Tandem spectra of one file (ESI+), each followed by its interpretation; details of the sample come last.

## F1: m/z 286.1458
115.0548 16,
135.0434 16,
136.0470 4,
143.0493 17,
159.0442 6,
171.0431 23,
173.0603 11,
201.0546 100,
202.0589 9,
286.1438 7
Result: C17H19NO3, seen as [M+H]+. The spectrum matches Piperine, C1CCCCN1C(=O)C=CC=Cc1ccc2c(c1)OCO2 (MSI level 2). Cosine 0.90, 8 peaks. Eluted at 313 s.
Annotated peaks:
  115.0548 = C9H7+
  135.0434 = C8H7O2+
  143.0493 = C10H7O+
  159.0442 = C10H7O2+
  171.0431 = C11H7O2+
  173.0603 = C11H9O2+ from *C=CC=Cc1ccc2c(c1)OCO2
  201.0546 = C12H9O3+ from *C(=O)C=CC=Cc1ccc2c(c1)OCO2
  286.1438 = C17H20NO3+ precursor

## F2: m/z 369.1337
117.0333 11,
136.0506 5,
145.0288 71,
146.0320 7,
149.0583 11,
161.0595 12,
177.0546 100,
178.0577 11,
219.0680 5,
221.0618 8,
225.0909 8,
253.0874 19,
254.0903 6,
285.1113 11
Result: Neutral formula C21H20O6 ([M+H]+); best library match curcumin, SMILES COc1cc(C=CC(=O)CC(=O)C=Cc2ccc(O)c(OC)c2)ccc1O. Eluted at 323 s.
Annotated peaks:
  117.0333 = C8H5O+
  145.0288 = C9H5O2+
  161.0595 = C10H9O2+
  177.0546 = C10H9O3+ feruloyl acylium
  225.0909 = C15H13O2+
  253.0874 = C16H13O3+
  285.1113 = C17H17O4+

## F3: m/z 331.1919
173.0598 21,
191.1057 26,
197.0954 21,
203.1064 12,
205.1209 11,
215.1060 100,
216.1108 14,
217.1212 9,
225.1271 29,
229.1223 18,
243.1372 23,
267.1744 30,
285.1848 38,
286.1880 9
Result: Putatively carnosol (C20H26O4, [M+H]+): CC(C)c1cc2c(c(O)c1O)C13CCCC(C)(C)C1CC2OC3=O. Eluted at 377 s.
Annotated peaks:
  173.0598 = C11H9O2+
  191.1057 = C12H15O2+
  197.0954 = C14H13O+
  203.1064 = C13H15O2+
  215.1060 = C14H15O2+
  217.1212 = C14H17O2+
  225.1271 = C16H17O+
  229.1223 = C15H17O2+
  243.1372 = C16H19O2+
  267.1744 = C19H23O+
  285.1848 = C19H25O2+

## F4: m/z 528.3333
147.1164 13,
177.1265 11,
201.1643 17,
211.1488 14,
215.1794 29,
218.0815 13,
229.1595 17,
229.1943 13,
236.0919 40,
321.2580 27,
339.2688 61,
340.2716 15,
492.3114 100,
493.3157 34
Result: C31H46NO6+; most likely C31H45NO6 as [M+H]+. No structure assigned. Estimated probability 0.98. Eluted at 385 s.
Chance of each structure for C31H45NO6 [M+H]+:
  CC(CCC(=O)Nc1ccc(O)c(C(=O)O)c1)C1CCC2C3CCC4CC(O)CCC4(C)C3CC(O)C12C (in silico): 0.18
  CC(CCC(=O)Nc1ccc(O)c(C(=O)O)c1)C1CCC2C3C(O)CC4CC(O)CCC4(C)C3CCC12C: 0.06
  other: 0.76
Annotated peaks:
  147.1164 = C11H15+
  177.1265 = C12H17O+
  201.1643 = C15H21+
  211.1488 = C16H19+
  215.1794 = C16H23+
  218.0815 = C12H12NO3+
  229.1595 = C16H21O+
  229.1943 = C17H25+
  236.0919 = C12H14NO4+
  321.2580 = C24H33+
  339.2688 = C24H35O+
  492.3114 = C31H42NO4+

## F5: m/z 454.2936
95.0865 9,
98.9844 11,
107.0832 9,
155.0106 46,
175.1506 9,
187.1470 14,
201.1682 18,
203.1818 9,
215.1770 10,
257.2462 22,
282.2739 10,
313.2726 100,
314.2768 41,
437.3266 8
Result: lysophosphatidylethanolamine; LPE 16:0; C21H44NO7P; [M+H]+. Eluted at 402 s.
Annotated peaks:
  95.0865 = C7H11+
  98.9844 = H4O4P+
  155.0106 = C3H8O5P+
  257.2462 = C16H33O2+
  313.2726 = C19H37O3+

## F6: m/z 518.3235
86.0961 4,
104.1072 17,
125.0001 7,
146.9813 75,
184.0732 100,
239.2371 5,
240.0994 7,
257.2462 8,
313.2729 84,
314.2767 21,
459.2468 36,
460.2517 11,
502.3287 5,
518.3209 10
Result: Ion formula C24H50NNaO7P+; adduct and structure open. Class: Glycerophospholipids. Estimated probability 1.00. Eluted at 408 s.
Annotated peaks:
  86.0961 = C5H12N+
  104.1072 = C5H14NO+
  146.9813 = C2H5NaO4P+
  239.2371 = C16H31O+
  257.2462 = C16H33O2+
  313.2729 = C19H37O3+
  459.2468 = C21H41NaO7P+
  518.3209 = C24H50NNaO7P+ precursor

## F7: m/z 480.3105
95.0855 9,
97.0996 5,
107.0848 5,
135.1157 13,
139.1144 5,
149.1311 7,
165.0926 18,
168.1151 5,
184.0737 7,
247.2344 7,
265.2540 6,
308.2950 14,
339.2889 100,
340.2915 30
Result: Ion formula C23H47NO7P+; adduct and structure open. Estimated probability 1.00. Eluted at 427 s.
Annotated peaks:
  95.0855 = C7H11+
  107.0848 = C8H11+
  184.0737 = C5H15NO4P+
  265.2540 = C18H33O+
  308.2950 = C20H38NO+
  339.2889 = C21H39O3+

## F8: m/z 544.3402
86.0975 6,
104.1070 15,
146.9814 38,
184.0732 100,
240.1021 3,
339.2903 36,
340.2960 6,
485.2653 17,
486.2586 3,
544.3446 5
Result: Ion formula C26H52NNaO7P+; adduct and structure open. Estimated probability 0.95. Eluted at 433 s.
Annotated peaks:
  86.0975 = C5H12N+
  104.1070 = C5H14NO+
  146.9814 = C2H5NaO4P+
  339.2903 = C21H39O3+
  485.2653 = C23H43NaO7P+

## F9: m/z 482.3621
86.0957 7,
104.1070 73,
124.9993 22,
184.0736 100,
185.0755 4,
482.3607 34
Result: Lipid LPC O-16:0 (C24H52NO6P, [M+H]+), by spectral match. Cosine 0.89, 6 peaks. Eluted at 445 s.
Annotated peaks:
  86.0957 = C5H12N+
  104.1070 = C5H14NO+
  124.9993 = C2H6O4P+
  184.0736 = C5H15NO4P+
  482.3607 = C24H53NO6P+ precursor

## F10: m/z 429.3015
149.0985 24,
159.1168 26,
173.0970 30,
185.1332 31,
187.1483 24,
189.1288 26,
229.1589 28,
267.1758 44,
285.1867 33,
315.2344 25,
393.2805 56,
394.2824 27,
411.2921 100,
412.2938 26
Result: C27H41O4+; most likely C27H40O4 as [M+H]+. No structure assigned. Estimated probability 0.88. Eluted at 449 s.
Annotated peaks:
  159.1168 = C12H15+
  173.0970 = C12H13O+
  185.1332 = C14H17+
  187.1483 = C14H19+
  189.1288 = C13H17O+
  229.1589 = C16H21O+
  267.1758 = C19H23O+
  285.1867 = C19H25O2+
  393.2805 = C27H37O2+
  411.2921 = C27H39O3+

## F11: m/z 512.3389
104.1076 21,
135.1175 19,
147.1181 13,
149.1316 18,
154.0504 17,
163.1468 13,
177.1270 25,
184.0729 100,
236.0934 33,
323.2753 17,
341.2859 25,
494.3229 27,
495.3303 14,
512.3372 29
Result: C28H50NO5S+ fits the precursor and fragments; [M+H]+ of C28H49NO5S. Structure not assigned. Eluted at 470 s.
Annotated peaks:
  104.1076 = C5H14NO+
  135.1175 = C10H15+
  149.1316 = C11H17+
  154.0504 = C7H8NO3+
  177.1270 = C12H17O+
  184.0729 = C9H12O4+•
  236.0934 = C12H14NO4+
  323.2753 = C21H39S+
  512.3372 = C28H50NO5S+ precursor

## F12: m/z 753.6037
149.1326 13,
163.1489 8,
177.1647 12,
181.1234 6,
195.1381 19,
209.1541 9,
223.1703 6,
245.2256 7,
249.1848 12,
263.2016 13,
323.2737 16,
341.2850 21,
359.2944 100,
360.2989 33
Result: Ion formula C48H81O6+; adduct and structure open. Class: Steroids and steroid derivatives. Estimated probability 1.00. Eluted at 486 s.
Annotated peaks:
  149.1326 = C11H17+
  163.1489 = C12H19+
  177.1647 = C13H21+
  181.1234 = C11H17O2+
  195.1381 = C12H19O2+
  209.1541 = C13H21O2+
  223.1703 = C14H23O2+
  245.2256 = C18H29+
  249.1848 = C16H25O2+
  263.2016 = C17H27O2+
  323.2737 = C24H35+
  341.2850 = C24H37O+
  359.2944 = C24H39O2+

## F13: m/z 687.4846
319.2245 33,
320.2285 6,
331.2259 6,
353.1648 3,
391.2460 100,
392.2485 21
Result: No annotation. Eluted at 497 s.

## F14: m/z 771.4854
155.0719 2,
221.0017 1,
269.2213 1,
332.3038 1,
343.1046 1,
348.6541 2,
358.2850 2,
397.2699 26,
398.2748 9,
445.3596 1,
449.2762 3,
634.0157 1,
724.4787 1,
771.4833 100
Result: Unassigned. Eluted at 505 s.

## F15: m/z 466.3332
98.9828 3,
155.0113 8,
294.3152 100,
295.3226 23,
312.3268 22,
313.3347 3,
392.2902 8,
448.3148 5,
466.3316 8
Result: C23H49NO6P+; most likely C23H48NO6P as [M+H]+. No structure assigned. Estimated probability 0.97. Eluted at 529 s.
Chance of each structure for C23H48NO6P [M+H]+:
  CCCCCCCCC=CCCCCCCCCNCCOP(=O)(O)OCC(O)CO (in silico): 0.09
  other: 0.91
Annotated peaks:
  155.0113 = C3H8O5P+
  294.3152 = C20H40N+
  312.3268 = C20H42NO+
  392.2902 = C20H43NO4P+
  466.3316 = C23H49NO6P+ precursor

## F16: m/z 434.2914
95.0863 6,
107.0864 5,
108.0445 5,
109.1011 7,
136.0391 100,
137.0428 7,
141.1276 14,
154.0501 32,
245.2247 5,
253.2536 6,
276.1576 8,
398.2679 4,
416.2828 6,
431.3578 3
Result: C25H40NO5+; most likely C25H39NO5 as [M+H]+. No structure assigned. Estimated probability 0.90. Eluted at 540 s.
Annotated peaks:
  95.0863 = C7H11+
  107.0864 = C8H11+
  108.0445 = C6H6NO+
  109.1011 = C8H13+
  136.0391 = C7H6NO2+
  141.1276 = C9H17O+
  154.0501 = C7H8NO3+
  253.2536 = C17H33O+

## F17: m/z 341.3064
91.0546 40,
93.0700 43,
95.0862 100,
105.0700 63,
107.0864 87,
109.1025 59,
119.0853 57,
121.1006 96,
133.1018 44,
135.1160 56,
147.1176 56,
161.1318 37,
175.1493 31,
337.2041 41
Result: Ion formula C21H41O3+; adduct and structure open. Estimated probability 0.99. Eluted at 544 s.
Annotated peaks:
  91.0546 = C7H7+
  93.0700 = C7H9+
  95.0862 = C7H11+
  105.0700 = C8H9+
  107.0864 = C8H11+
  119.0853 = C9H11+
  121.1006 = C9H13+
  133.1018 = C10H13+
  135.1160 = C10H15+
  147.1176 = C11H15+
  161.1318 = C12H17+
  175.1493 = C13H19+

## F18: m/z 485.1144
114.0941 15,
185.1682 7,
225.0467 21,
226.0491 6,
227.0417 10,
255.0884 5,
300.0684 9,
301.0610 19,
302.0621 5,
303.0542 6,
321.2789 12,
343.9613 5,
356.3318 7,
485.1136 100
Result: Ion formula C23H21F3N2NaO3S+; adduct and structure open. Another ion of the same compound would help confirm this. Estimated probability 0.90. Eluted at 600 s.
Annotated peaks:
  255.0884 = C16H12N2Na+
  485.1136 = C23H21F3N2NaO3S+ precursor

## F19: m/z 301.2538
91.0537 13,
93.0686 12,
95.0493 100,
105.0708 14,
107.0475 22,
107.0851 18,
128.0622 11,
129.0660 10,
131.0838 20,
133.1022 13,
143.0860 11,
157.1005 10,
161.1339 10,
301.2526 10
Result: Ion formula C21H33O+; adduct and structure open. Estimated probability 0.99. Eluted at 616 s.
Chance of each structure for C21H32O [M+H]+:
  2-[(1E,8Z,11Z)-heptadeca-1,8,11-trienyl]furan, CCCCCC=CCC=CCCCCCC=Cc1ccco1: 0.10
  other: 0.90
Annotated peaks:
  91.0537 = C7H7+
  95.0493 = C6H7O+
  105.0708 = C8H9+
  107.0851 = C8H11+
  128.0622 = C10H8+•
  133.1022 = C10H13+
  143.0860 = C11H11+
  157.1005 = C12H13+
  301.2526 = C21H33O+ precursor

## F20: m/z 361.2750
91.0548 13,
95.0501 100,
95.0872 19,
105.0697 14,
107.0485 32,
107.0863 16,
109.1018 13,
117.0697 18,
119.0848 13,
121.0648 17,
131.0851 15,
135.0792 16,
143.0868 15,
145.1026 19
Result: Ion formula C23H37O3+; adduct and structure open. Estimated probability 0.99. Eluted at 626 s.
Annotated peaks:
  91.0548 = C7H7+
  95.0501 = C6H7O+
  105.0697 = C8H9+
  107.0485 = C7H7O+
  107.0863 = C8H11+
  109.1018 = C8H13+
  117.0697 = C9H9+
  119.0848 = C9H11+
  121.0648 = C8H9O+
  131.0851 = C10H11+

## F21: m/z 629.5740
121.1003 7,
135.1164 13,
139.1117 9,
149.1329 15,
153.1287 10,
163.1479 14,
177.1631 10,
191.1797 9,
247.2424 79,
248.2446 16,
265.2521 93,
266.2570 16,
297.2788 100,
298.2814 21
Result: Ion formula C38H77O6+; adduct and structure open. Class: Fatty Acyls. Estimated probability 0.99. Eluted at 659 s.
Annotated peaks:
  121.1003 = C9H13+
  135.1164 = C10H15+
  139.1117 = C9H15O+
  149.1329 = C11H17+
  163.1479 = C12H19+
  177.1631 = C13H21+
  191.1797 = C14H23+
  247.2424 = C18H31+
  265.2521 = C18H33O+
  297.2788 = C19H37O2+

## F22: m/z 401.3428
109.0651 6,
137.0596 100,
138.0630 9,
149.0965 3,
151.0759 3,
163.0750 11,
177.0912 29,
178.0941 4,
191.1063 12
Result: Ion formula C27H45O2+; adduct and structure open. Estimated probability 0.99. Eluted at 695 s.
Chance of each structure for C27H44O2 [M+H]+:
  CC(=CCCC1(C)CCc2cc(O)cc(C)c2O1)CCCC(C)CCCC(C)C: 0.30
  other: 0.70
Annotated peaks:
  109.0651 = C7H9O+
  137.0596 = C8H9O2+
  163.0750 = C10H11O2+
  177.0912 = C11H13O2+
  191.1063 = C12H15O2+

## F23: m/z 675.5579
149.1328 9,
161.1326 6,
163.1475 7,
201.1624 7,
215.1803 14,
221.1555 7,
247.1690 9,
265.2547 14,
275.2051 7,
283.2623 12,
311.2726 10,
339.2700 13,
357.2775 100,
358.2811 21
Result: Ion formula C42H75O6+; adduct and structure open. Estimated probability 0.90. Eluted at 907 s.
Annotated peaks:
  149.1328 = C11H17+
  161.1326 = C12H17+
  163.1475 = C12H19+
  215.1803 = C16H23+
  247.1690 = C16H23O2+
  283.2623 = C18H35O2+
  311.2726 = C23H35+
  339.2700 = C24H35O+
  357.2775 = C24H37O2+

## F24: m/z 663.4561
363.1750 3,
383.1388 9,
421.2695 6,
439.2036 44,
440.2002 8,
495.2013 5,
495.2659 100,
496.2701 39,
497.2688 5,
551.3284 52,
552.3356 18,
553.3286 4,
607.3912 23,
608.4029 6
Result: Level 2: Tris(2,4-di-tert-butylphenyl)phosphate | C42H63O4P | [M+H]+ | c1cc(OP(=O)(Oc2ccc(C(C)(C)C)cc2C(C)(C)C)Oc2ccc(C(C)(C)C)cc2C(C)(C)C)c(C(C)(C)C)cc1C(C)(C)C. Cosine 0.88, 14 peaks. Eluted at 936 s.
Annotated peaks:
  383.1388 = C22H24O4P+
  439.2036 = C26H32O4P+
  495.2659 = C30H40O4P+
  551.3284 = C34H48O4P+
  552.3356 = C34H49O4P+•
  607.3912 = C38H56O4P+

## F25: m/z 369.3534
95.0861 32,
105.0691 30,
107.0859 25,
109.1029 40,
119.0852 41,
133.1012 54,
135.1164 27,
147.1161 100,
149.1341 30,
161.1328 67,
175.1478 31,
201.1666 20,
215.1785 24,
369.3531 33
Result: Ion formula C27H45+; adduct and structure open. Estimated probability 1.00. Eluted at 986 s.
Annotated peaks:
  95.0861 = C7H11+
  105.0691 = C8H9+
  107.0859 = C8H11+
  119.0852 = C9H11+
  133.1012 = C10H13+
  135.1164 = C10H15+
  147.1161 = C11H15+
  161.1328 = C12H17+
  175.1478 = C13H19+
  215.1785 = C16H23+
  369.3531 = C27H45+ precursor

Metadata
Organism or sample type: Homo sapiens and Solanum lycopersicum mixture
Acquired on: maXis
This injection: serum percent: 75; material: mixture of human serum (NIST SRM 1950), human fecal extracts and tomato seedling extract; extract: 70/30 methanol/water, SPE Oasis HLB
Title: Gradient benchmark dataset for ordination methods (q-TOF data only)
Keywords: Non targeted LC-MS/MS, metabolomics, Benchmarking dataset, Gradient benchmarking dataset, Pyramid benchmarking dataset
